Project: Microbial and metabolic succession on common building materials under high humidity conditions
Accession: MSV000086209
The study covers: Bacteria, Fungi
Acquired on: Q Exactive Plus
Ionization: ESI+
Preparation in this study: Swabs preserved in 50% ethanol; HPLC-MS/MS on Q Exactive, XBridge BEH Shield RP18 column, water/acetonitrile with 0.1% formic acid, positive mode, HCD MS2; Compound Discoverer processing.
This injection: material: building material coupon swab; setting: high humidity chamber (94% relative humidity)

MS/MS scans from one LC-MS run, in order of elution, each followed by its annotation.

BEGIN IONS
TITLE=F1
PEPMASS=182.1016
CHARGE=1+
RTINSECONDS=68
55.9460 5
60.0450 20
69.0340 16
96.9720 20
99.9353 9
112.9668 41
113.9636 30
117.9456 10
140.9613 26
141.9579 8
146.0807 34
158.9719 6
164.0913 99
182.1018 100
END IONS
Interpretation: Ion C6H16NO5+, likely [M+H]+ of C6H15NO5; structure open. Estimated probability 0.96.
Possible structures for C6H15NO5 [M+H]+ (probability): Glucamine, NCC(O)C(O)C(O)C(O)CO, p=0.34; 2-amino-2-deoxy-mannitol, NC(CO)C(O)C(O)C(O)CO, p=0.18; not listed, p=0.48
Peak assignments: 182.1018: precursor; 164.0913: C6H14NO4+ (loss of H2O); 146.0807: C6H12NO3+ (loss of 2 H2O); 69.0340: C4H5O+; 60.0450: C2H6NO+

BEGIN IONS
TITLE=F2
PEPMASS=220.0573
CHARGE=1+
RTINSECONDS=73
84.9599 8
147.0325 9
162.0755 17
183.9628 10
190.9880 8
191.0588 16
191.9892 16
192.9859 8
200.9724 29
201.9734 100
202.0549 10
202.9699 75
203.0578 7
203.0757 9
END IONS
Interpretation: Not annotated.

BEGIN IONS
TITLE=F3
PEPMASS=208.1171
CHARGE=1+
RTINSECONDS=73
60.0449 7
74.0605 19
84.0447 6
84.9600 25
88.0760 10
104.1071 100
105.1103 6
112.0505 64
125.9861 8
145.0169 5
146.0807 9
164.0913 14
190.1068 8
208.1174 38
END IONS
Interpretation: Composition C8H18NO5+; not identified further. Estimated probability 0.95.
Peak assignments: 208.1174: precursor; 190.1068: C8H16NO4+ (loss of H2O); 164.0913: C6H14NO4+ (loss of C2H4O); 146.0807: C6H12NO3+ (loss of C2H6O2); 104.1071: C5H14NO+; 88.0760: C4H10NO+; 84.0447: C4H6NO+; 74.0605: C3H8NO+; 60.0449: C2H6NO+

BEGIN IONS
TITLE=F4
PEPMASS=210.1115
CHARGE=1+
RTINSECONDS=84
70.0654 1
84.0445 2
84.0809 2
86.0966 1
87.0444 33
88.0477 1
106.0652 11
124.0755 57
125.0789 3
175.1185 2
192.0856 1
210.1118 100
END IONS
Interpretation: Composition C11H16NO3+; not identified further. Estimated probability 0.99.
Peak assignments: 210.1118: precursor; 124.0755: C7H10NO+ (loss of C4H6O2); 106.0652: C7H8N+; 87.0444: C4H7O2+

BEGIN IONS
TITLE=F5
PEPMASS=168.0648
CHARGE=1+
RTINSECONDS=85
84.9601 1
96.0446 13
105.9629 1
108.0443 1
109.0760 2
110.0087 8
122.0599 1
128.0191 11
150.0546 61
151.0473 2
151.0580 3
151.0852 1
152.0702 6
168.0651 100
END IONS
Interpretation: Composition C8H10NO3+; not identified further. Estimated probability 1.00.
Peak assignments: 168.0651: precursor; 150.0546: C8H8NO2+ (loss of H2O); 96.0446: C5H6NO+ (loss of C3H4O2)

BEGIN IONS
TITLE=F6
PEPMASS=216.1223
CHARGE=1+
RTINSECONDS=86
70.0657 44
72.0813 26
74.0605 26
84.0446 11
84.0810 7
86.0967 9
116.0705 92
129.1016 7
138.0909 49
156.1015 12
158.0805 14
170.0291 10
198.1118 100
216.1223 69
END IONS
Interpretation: Ion C10H18NO4+, likely [M+H]+ of C10H17NO4; structure open. Likely class: Carboxylic acids and derivatives. Estimated probability 0.92.
Peak assignments: 216.1223: precursor; 198.1118: C10H16NO3+ (loss of H2O); 158.0805: C7H12NO3+ (loss of C3H6O); 156.1015: C8H14NO2+ (loss of C2H4O2); 138.0909: C8H12NO+ (loss of C2H6O3); 116.0705: C5H10NO2+; 86.0967: C5H12N+; 84.0810: C5H10N+; 84.0446: C4H6NO+; 74.0605: C3H8NO+; 72.0813: C4H10N+; 70.0657: C4H8N+

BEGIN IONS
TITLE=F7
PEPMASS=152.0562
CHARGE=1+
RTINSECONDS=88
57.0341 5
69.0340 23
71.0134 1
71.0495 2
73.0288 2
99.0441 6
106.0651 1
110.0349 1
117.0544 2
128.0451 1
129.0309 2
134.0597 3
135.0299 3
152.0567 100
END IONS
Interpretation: Composition C5H6N5O+; not identified further. Estimated probability 0.94.
Peak assignments: 152.0567: precursor; 135.0299: C5H3N4O+ (loss of NH3); 110.0349: C4H4N3O+ (loss of CH2N2)

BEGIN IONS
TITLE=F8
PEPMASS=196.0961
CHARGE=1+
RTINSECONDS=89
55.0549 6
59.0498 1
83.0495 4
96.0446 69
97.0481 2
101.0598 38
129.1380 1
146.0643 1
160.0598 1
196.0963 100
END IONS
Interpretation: Composition C10H14NO3+; not identified further. Estimated probability 0.99.
Possible structures for C10H13NO3 [M+H]+ (probability): 5-(4-oxo-1-pyridinyl)pentanoic acid, O=C(O)CCCCn1ccc(=O)cc1, p=0.14; O=C([O-])CCCC[n+]1cccc(O)c1 (in silico), p=0.03; not listed, p=0.83
Peak assignments: 196.0963: precursor; 101.0598: C5H9O2+ (loss of C5H5NO); 96.0446: C5H6NO+; 83.0495: C5H7O+; 55.0549: C4H7+
